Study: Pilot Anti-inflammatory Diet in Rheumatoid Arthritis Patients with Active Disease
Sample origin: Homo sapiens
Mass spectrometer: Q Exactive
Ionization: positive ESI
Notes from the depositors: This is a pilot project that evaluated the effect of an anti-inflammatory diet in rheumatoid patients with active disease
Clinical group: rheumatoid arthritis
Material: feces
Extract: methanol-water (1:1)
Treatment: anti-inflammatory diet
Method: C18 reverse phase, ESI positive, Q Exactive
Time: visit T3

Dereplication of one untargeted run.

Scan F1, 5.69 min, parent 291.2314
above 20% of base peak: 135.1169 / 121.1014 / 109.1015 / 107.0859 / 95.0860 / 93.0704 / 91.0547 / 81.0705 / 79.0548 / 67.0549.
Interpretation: Ion formula C19H31O2+; adduct and structure open.
Fragment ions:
  135.1169 = C10H15+
  121.1014 = C9H13+
  109.1015 = C8H13+
  107.0859 = C8H11+
  95.0860 = C7H11+
  93.0704 = C7H9+
  91.0547 = C7H7+
  81.0705 = C6H9+
  79.0548 = C6H7+
  67.0549 = C5H7+

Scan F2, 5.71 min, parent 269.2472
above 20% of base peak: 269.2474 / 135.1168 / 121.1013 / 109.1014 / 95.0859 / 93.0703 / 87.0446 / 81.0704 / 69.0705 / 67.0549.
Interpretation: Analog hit: FA 16:1 | [M+H]+ | delta +14.0157 | +CH2. Ion C17H33O2+, neutral C17H32O2. Probably one more CH2 (methylated form or homolog); the site is not known. Treat the relationship as a lead only.
Fragment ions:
  269.2474 = precursor
  135.1168 = C10H15+
  121.1013 = C9H13+
  109.1014 = C8H13+
  95.0859 = C7H11+
  93.0703 = C7H9+
  81.0704 = C6H9+
  69.0705 = C5H9+
  67.0549 = C5H7+

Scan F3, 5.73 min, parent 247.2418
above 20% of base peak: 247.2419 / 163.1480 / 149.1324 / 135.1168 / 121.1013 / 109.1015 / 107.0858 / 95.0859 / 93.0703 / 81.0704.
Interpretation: Ion formula C18H31+; adduct and structure open.
Fragment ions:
  247.2419 = precursor
  163.1480 = C12H19+ (loss of C6H12)
  149.1324 = C11H17+ (loss of C7H14)
  135.1168 = C10H15+
  121.1013 = C9H13+
  109.1015 = C8H13+
  107.0858 = C8H11+
  95.0859 = C7H11+
  93.0703 = C7H9+
  81.0704 = C6H9+

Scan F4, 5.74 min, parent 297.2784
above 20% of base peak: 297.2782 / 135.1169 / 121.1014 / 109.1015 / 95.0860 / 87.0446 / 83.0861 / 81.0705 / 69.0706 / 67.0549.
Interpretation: Ion C19H37O2+, likely [M+H]+ of C19H36O2; structure open.
Fragment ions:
  297.2782 = precursor
  135.1169 = C10H15+
  121.1014 = C9H13+
  109.1015 = C8H13+
  95.0860 = C7H11+
  87.0446 = C4H7O2+
  83.0861 = C6H11+
  81.0705 = C6H9+
  69.0706 = C5H9+
  67.0549 = C5H7+

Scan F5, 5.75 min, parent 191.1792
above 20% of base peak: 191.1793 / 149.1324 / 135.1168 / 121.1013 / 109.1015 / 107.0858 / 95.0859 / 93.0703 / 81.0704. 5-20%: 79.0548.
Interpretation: Ion formula C14H23+; adduct and structure open.
Fragment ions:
  191.1793 = precursor
  149.1324 = C11H17+ (loss of C3H6)
  135.1168 = C10H15+ (loss of C4H8)
  121.1013 = C9H13+ (loss of C5H10)
  109.1015 = C8H13+ (loss of C6H10)
  107.0858 = C8H11+ (loss of C6H12)
  95.0859 = C7H11+ (loss of C7H12)
  93.0703 = C7H9+ (loss of C7H14)
  81.0704 = C6H9+
  79.0548 = C6H7+

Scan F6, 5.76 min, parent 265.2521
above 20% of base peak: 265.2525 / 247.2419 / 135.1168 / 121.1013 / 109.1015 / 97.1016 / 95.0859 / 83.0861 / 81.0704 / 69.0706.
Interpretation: Ion formula C18H33O+; adduct and structure open. Class: Fatty Acyls.
Fragment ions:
  265.2525 = precursor
  247.2419 = C18H31+ (loss of H2O)
  135.1168 = C10H15+
  121.1013 = C9H13+
  109.1015 = C8H13+
  97.1016 = C7H13+
  95.0859 = C7H11+
  83.0861 = C6H11+
  81.0704 = C6H9+
  69.0706 = C5H9+

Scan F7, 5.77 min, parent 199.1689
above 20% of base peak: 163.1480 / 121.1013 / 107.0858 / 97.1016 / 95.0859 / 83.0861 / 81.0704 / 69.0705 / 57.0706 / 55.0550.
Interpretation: Ion formula C12H23O2+; adduct and structure open.
Chance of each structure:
  5-Dodecanolide, CCCCCCCC1CCCC(=O)O1 as [M+H]+ (0.30)
  3-hydroxylauric acid, CCCCCCCCCC(O)CC(=O)O as [M+H-H2O]+ (0.03)
  something else (0.67)
Fragment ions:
  163.1480 = C12H19+ (loss of 2 H2O)
  121.1013 = C9H13+ (loss of C3H10O2)
  107.0858 = C8H11+ (loss of C4H12O2)
  97.1016 = C7H13+
  95.0859 = C7H11+
  83.0861 = C6H11+
  81.0704 = C6H9+
  69.0705 = C5H9+
  57.0706 = C4H9+
  55.0550 = C4H7+

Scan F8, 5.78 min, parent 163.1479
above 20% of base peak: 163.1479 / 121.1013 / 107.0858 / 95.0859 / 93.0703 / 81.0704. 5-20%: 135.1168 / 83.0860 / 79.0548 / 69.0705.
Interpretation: Ion formula C12H19+; adduct and structure open. May be an in-source fragment.
Fragment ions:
  163.1479 = precursor
  135.1168 = C10H15+ (loss of C2H4)
  121.1013 = C9H13+ (loss of C3H6)
  107.0858 = C8H11+ (loss of C4H8)
  95.0859 = C7H11+ (loss of C5H8)
  93.0703 = C7H9+ (loss of C5H10)
  83.0860 = C6H11+ (loss of C6H8)
  81.0704 = C6H9+ (loss of C6H10)
  79.0548 = C6H7+ (loss of C6H12)
  69.0705 = C5H9+ (loss of C7H10)

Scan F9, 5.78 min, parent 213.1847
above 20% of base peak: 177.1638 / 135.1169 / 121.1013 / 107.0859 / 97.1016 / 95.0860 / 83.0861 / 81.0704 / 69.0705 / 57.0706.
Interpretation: Ion formula C13H25O2+; adduct and structure open.
Chance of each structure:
  13-Hydroxytridecanoic acid, O=C(O)CCCCCCCCCCCCO as [M+H-H2O]+ (0.04)
  delta-Tridecalactone, CCCCCCCCC1CCCC(=O)O1 as [M+H]+ (0.04)
  8-hydroxytridecanoic acid, CCCCCC(O)CCCCCCC(=O)O as [M+H-H2O]+ (0.03)
  something else (0.89)
Fragment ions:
  177.1638 = C13H21+ (loss of 2 H2O)
  135.1169 = C10H15+ (loss of C3H10O2)
  107.0859 = C8H11+
  97.1016 = C7H13+
  95.0860 = C7H11+
  83.0861 = C6H11+
  81.0704 = C6H9+
  69.0705 = C5H9+
  57.0706 = C4H9+

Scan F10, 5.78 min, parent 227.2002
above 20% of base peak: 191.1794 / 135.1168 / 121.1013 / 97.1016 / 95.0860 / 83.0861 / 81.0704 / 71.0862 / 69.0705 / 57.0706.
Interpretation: Ion formula C14H27O2+; adduct and structure open.
Fragment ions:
  191.1794 = C14H23+ (loss of 2 H2O)
  121.1013 = C9H13+
  97.1016 = C7H13+
  95.0860 = C7H11+
  83.0861 = C6H11+
  81.0704 = C6H9+
  71.0862 = C5H11+
  69.0705 = C5H9+
  57.0706 = C4H9+

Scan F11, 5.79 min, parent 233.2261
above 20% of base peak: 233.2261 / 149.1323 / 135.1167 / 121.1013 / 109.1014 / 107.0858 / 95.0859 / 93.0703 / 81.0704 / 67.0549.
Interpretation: Ion formula C17H29+; adduct and structure open.
Fragment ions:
  233.2261 = precursor
  149.1323 = C11H17+ (loss of C6H12)
  135.1167 = C10H15+ (loss of C7H14)
  121.1013 = C9H13+
  109.1014 = C8H13+
  107.0858 = C8H11+
  95.0859 = C7H11+
  93.0703 = C7H9+
  81.0704 = C6H9+
  67.0549 = C5H7+

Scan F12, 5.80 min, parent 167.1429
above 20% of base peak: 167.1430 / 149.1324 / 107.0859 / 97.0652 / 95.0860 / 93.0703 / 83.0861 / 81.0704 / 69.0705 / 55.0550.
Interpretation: Ion formula C11H19O+; adduct and structure open.
Fragment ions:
  167.1430 = precursor
  149.1324 = C11H17+ (loss of H2O)
  107.0859 = C8H11+ (loss of C3H8O)
  97.0652 = C6H9O+ (loss of C5H10)
  95.0860 = C7H11+ (loss of C4H8O)
  93.0703 = C7H9+ (loss of C4H10O)
  83.0861 = C6H11+ (loss of C5H8O)
  81.0704 = C6H9+ (loss of C5H10O)
  69.0705 = C5H9+ (loss of C6H10O)
  55.0550 = C4H7+

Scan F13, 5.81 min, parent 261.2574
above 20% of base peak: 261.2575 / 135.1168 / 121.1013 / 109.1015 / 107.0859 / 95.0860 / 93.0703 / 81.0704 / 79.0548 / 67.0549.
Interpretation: Ion formula C19H33+; adduct and structure open.
Fragment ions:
  261.2575 = precursor
  135.1168 = C10H15+
  121.1013 = C9H13+
  109.1015 = C8H13+
  107.0859 = C8H11+
  95.0860 = C7H11+
  93.0703 = C7H9+
  81.0704 = C6H9+
  79.0548 = C6H7+
  67.0549 = C5H7+

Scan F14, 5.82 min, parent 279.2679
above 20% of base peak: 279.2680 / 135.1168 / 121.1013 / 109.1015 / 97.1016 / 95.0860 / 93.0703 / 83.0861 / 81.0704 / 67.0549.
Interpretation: Ion formula C19H35O+; adduct and structure open.
Fragment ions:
  279.2680 = precursor
  135.1168 = C10H15+
  121.1013 = C9H13+
  109.1015 = C8H13+
  97.1016 = C7H13+
  95.0860 = C7H11+
  93.0703 = C7H9+
  83.0861 = C6H11+
  81.0704 = C6H9+
  67.0549 = C5H7+

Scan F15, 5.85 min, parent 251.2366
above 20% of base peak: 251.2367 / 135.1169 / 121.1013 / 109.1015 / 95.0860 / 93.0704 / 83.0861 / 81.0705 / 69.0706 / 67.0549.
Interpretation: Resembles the [M+H-H2O]+ spectrum of FA 18:1 (m/z 265.2526); the precursor differs by -CH2. Ion formula C17H31O+.
Fragment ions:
  251.2367 = precursor
  135.1169 = C10H15+
  121.1013 = C9H13+
  109.1015 = C8H13+
  95.0860 = C7H11+
  93.0704 = C7H9+
  83.0861 = C6H11+
  81.0705 = C6H9+
  69.0706 = C5H9+
  67.0549 = C5H7+

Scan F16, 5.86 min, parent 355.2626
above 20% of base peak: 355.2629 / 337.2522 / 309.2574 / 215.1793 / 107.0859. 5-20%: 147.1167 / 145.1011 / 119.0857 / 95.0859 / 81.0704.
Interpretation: Ion formula C24H35O2+; adduct and structure open. Class: Steroids and steroid derivatives.
Fragment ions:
  355.2629 = precursor
  337.2522 = C24H33O+ (loss of H2O)
  309.2574 = C23H33+ (loss of CH2O2)
  215.1793 = C16H23+
  147.1167 = C11H15+
  145.1011 = C11H13+
  119.0857 = C9H11+
  107.0859 = C8H11+
  95.0859 = C7H11+
  81.0704 = C6H9+

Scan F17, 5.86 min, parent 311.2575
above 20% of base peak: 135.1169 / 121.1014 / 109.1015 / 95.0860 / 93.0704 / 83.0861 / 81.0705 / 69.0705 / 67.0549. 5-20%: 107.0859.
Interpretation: Ion formula C19H35O3+; adduct and structure open. Class: Fatty Acyls.
Fragment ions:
  135.1169 = C10H15+
  121.1014 = C9H13+
  109.1015 = C8H13+
  107.0859 = C8H11+
  95.0860 = C7H11+
  93.0704 = C7H9+
  83.0861 = C6H11+
  81.0705 = C6H9+
  69.0705 = C5H9+
  67.0549 = C5H7+

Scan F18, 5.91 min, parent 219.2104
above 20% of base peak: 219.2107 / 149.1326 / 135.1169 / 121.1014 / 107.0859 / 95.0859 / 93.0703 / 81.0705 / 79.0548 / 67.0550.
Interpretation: Ion formula C16H27+; adduct and structure open.
Fragment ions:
  219.2107 = precursor
  149.1326 = C11H17+ (loss of C5H10)
  135.1169 = C10H15+ (loss of C6H12)
  121.1014 = C9H13+ (loss of C7H14)
  107.0859 = C8H11+
  95.0859 = C7H11+
  93.0703 = C7H9+
  81.0705 = C6H9+
  79.0548 = C6H7+
  67.0550 = C5H7+

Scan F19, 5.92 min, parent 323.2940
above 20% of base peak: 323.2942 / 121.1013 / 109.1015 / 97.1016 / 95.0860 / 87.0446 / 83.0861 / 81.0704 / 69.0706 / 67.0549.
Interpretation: Ion formula C21H39O2+; adduct and structure open. Class: Fatty Acyls.
Fragment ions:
  323.2942 = precursor
  121.1013 = C9H13+
  109.1015 = C8H13+
  97.1016 = C7H13+
  95.0860 = C7H11+
  87.0446 = C4H7O2+
  83.0861 = C6H11+
  81.0704 = C6H9+
  69.0706 = C5H9+
  67.0549 = C5H7+

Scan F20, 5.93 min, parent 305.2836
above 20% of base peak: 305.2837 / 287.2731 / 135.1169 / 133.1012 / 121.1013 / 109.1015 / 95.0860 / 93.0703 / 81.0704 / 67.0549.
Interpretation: Ion formula C21H37O+; adduct and structure open.
Fragment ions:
  305.2837 = precursor
  287.2731 = C21H35+ (loss of H2O)
  135.1169 = C10H15+
  133.1012 = C10H13+
  121.1013 = C9H13+
  109.1015 = C8H13+
  95.0860 = C7H11+
  93.0703 = C7H9+
  81.0704 = C6H9+
  67.0549 = C5H7+

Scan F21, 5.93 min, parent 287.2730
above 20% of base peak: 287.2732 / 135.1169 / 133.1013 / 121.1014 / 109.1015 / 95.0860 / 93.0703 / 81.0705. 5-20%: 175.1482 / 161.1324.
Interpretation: Ion formula C21H35+; adduct and structure open.
Fragment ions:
  287.2732 = precursor
  175.1482 = C13H19+
  161.1324 = C12H17+
  135.1169 = C10H15+
  133.1013 = C10H13+
  121.1014 = C9H13+
  109.1015 = C8H13+
  95.0860 = C7H11+
  93.0703 = C7H9+
  81.0705 = C6H9+

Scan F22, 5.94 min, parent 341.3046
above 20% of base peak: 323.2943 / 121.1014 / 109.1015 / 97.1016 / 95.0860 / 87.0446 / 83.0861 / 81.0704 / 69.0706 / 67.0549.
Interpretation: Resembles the [M+H]+ spectrum of FA 22:1 (m/z 339.3258); the precursor differs by +O -CH2. Ion C21H41O3+, neutral C21H40O3. The link is tentative.
Fragment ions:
  323.2943 = C21H39O2+ (loss of H2O)
  121.1014 = C9H13+
  109.1015 = C8H13+
  97.1016 = C7H13+
  95.0860 = C7H11+
  87.0446 = C4H7O2+
  83.0861 = C6H11+
  81.0704 = C6H9+
  69.0706 = C5H9+
  67.0549 = C5H7+

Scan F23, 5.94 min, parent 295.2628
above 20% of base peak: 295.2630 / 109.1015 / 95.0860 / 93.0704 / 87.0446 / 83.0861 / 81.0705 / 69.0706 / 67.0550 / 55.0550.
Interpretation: Ion formula C19H35O2+; adduct and structure open.
Fragment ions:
  295.2630 = precursor
  109.1015 = C8H13+
  95.0860 = C7H11+
  93.0704 = C7H9+
  87.0446 = C4H7O2+
  83.0861 = C6H11+
  81.0705 = C6H9+
  69.0706 = C5H9+
  67.0550 = C5H7+
  55.0550 = C4H7+

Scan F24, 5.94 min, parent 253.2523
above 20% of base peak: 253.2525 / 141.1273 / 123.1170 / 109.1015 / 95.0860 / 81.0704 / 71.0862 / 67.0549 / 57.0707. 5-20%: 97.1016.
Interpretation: Ion formula C17H33O+; adduct and structure open. Class: Fatty Acyls.
Fragment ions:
  253.2525 = precursor
  141.1273 = C9H17O+
  123.1170 = C9H15+
  109.1015 = C8H13+
  97.1016 = C7H13+
  95.0860 = C7H11+
  81.0704 = C6H9+
  71.0862 = C5H11+
  67.0549 = C5H7+
  57.0707 = C4H9+

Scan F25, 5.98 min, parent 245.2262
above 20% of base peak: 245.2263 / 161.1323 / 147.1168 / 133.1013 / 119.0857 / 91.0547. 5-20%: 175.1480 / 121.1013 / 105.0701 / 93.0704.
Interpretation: Ion formula C18H29+; adduct and structure open. May be an in-source fragment.
Fragment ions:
  245.2263 = precursor
  175.1480 = C13H19+ (loss of C5H10)
  161.1323 = C12H17+ (loss of C6H12)
  147.1168 = C11H15+ (loss of C7H14)
  133.1013 = C10H13+
  121.1013 = C9H13+
  119.0857 = C9H11+
  105.0701 = C8H9+
  93.0704 = C7H9+
  91.0547 = C7H7+

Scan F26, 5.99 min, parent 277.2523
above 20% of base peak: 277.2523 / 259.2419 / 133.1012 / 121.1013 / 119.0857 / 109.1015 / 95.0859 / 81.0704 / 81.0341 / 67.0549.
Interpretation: Ion formula C19H33O+; adduct and structure open.
Fragment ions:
  277.2523 = precursor
  259.2419 = C19H31+ (loss of H2O)
  133.1012 = C10H13+
  121.1013 = C9H13+
  119.0857 = C9H11+
  109.1015 = C8H13+
  95.0859 = C7H11+
  81.0704 = C6H9+
  81.0341 = C5H5O+
  67.0549 = C5H7+

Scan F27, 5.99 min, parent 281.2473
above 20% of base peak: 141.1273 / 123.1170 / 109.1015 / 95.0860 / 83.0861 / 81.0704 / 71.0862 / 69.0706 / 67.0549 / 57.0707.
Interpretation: Ion formula C18H33O2+; adduct and structure open. Class: Fatty Acyls.
Fragment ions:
  141.1273 = C9H17O+
  123.1170 = C9H15+
  109.1015 = C8H13+
  95.0860 = C7H11+
  83.0861 = C6H11+
  81.0704 = C6H9+
  71.0862 = C5H11+
  69.0706 = C5H9+
  67.0549 = C5H7+
  57.0707 = C4H9+

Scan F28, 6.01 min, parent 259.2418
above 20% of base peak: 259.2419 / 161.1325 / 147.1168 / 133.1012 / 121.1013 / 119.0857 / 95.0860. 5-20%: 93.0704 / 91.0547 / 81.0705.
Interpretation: Ion formula C19H31+; adduct and structure open. Co-elutes with F26, which gives this ion as a fragment: possibly formed in the source.
Fragment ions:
  259.2419 = precursor
  161.1325 = C12H17+ (loss of C7H14)
  147.1168 = C11H15+
  133.1012 = C10H13+
  121.1013 = C9H13+
  119.0857 = C9H11+
  95.0860 = C7H11+
  93.0704 = C7H9+
  91.0547 = C7H7+
  81.0705 = C6H9+

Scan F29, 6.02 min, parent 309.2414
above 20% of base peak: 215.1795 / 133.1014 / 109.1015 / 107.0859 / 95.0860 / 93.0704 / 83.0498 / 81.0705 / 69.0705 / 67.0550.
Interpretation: Ion formula C19H33O3+; adduct and structure open.
Fragment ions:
  215.1795 = C16H23+ (loss of C3H10O3)
  133.1014 = C10H13+
  109.1015 = C8H13+
  107.0859 = C8H11+
  95.0860 = C7H11+
  93.0704 = C7H9+
  83.0498 = C5H7O+
  81.0705 = C6H9+
  69.0705 = C5H9+
  67.0550 = C5H7+

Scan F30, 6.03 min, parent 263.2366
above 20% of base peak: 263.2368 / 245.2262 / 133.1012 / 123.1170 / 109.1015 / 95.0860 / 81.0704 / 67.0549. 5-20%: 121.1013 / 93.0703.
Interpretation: Ion formula C18H31O+; adduct and structure open. Class: Fatty Acyls.
Fragment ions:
  263.2368 = precursor
  245.2262 = C18H29+ (loss of H2O)
  133.1012 = C10H13+
  123.1170 = C9H15+
  121.1013 = C9H13+
  109.1015 = C8H13+
  95.0860 = C7H11+
  93.0703 = C7H9+
  81.0704 = C6H9+
  67.0549 = C5H7+

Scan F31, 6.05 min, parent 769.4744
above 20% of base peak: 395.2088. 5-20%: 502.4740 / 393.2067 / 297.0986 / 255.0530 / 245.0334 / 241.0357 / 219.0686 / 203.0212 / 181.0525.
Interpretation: No annotation.

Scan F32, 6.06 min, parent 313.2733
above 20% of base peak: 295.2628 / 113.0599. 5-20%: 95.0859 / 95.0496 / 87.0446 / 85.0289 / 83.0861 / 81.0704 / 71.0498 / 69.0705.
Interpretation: Ion formula C19H37O3+; adduct and structure open.
Fragment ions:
  295.2628 = C19H35O2+ (loss of H2O)
  113.0599 = C6H9O2+
  95.0859 = C7H11+
  95.0496 = C6H7O+
  87.0446 = C4H7O2+
  85.0289 = C4H5O2+
  83.0861 = C6H11+
  81.0704 = C6H9+
  71.0498 = C4H7O+
  69.0705 = C5H9+

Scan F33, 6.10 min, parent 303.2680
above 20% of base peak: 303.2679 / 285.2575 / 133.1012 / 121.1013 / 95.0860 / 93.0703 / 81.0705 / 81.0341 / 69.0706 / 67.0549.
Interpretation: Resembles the [M+H-H2O]+ spectrum of FA 20:3 (m/z 289.2526); the precursor differs by +CH2. Ion formula C21H35O+. Reads as one more CH2 (methylated form or homolog). The link is tentative.
Fragment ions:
  303.2679 = precursor
  285.2575 = C21H33+ (loss of H2O)
  133.1012 = C10H13+
  121.1013 = C9H13+
  95.0860 = C7H11+
  93.0703 = C7H9+
  81.0705 = C6H9+
  69.0706 = C5H9+
  67.0549 = C5H7+

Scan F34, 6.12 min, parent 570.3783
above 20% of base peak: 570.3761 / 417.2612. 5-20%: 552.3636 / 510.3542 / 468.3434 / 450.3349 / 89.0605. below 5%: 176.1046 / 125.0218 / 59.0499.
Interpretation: No annotation.

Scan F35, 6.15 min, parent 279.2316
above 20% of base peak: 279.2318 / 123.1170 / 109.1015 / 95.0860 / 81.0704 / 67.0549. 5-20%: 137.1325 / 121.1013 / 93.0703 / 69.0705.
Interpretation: Ion formula C18H31O2+; adduct and structure open. Class: Fatty Acyls.
Fragment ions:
  279.2318 = precursor
  137.1325 = C10H17+
  123.1170 = C9H15+
  121.1013 = C9H13+
  109.1015 = C8H13+
  95.0860 = C7H11+
  93.0703 = C7H9+
  81.0704 = C6H9+
  69.0705 = C5H9+
  67.0549 = C5H7+

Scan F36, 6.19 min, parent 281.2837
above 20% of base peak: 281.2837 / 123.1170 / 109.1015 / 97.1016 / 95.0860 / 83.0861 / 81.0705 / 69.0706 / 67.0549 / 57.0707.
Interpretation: Ion formula C19H37O+; adduct and structure open.
Fragment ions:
  281.2837 = precursor
  123.1170 = C9H15+
  109.1015 = C8H13+
  97.1016 = C7H13+
  95.0860 = C7H11+
  83.0861 = C6H11+
  81.0705 = C6H9+
  69.0706 = C5H9+
  67.0549 = C5H7+
  57.0707 = C4H9+

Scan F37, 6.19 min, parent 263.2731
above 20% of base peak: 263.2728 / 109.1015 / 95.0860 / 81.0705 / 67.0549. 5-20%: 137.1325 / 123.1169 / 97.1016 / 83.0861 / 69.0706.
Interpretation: Ion formula C19H35+; adduct and structure open.
Fragment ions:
  263.2728 = precursor
  137.1325 = C10H17+
  123.1169 = C9H15+
  109.1015 = C8H13+
  97.1016 = C7H13+
  95.0860 = C7H11+
  83.0861 = C6H11+
  81.0705 = C6H9+
  69.0706 = C5H9+
  67.0549 = C5H7+

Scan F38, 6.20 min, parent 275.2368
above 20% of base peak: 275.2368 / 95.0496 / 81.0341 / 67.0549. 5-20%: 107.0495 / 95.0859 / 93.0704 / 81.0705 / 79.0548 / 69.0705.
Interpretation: Ion formula C19H31O+; adduct and structure open.
Fragment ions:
  275.2368 = precursor
  107.0495 = C7H7O+
  95.0859 = C7H11+
  95.0496 = C6H7O+
  93.0704 = C7H9+
  81.0705 = C6H9+
  81.0341 = C5H5O+
  79.0548 = C6H7+
  69.0705 = C5H9+
  67.0549 = C5H7+
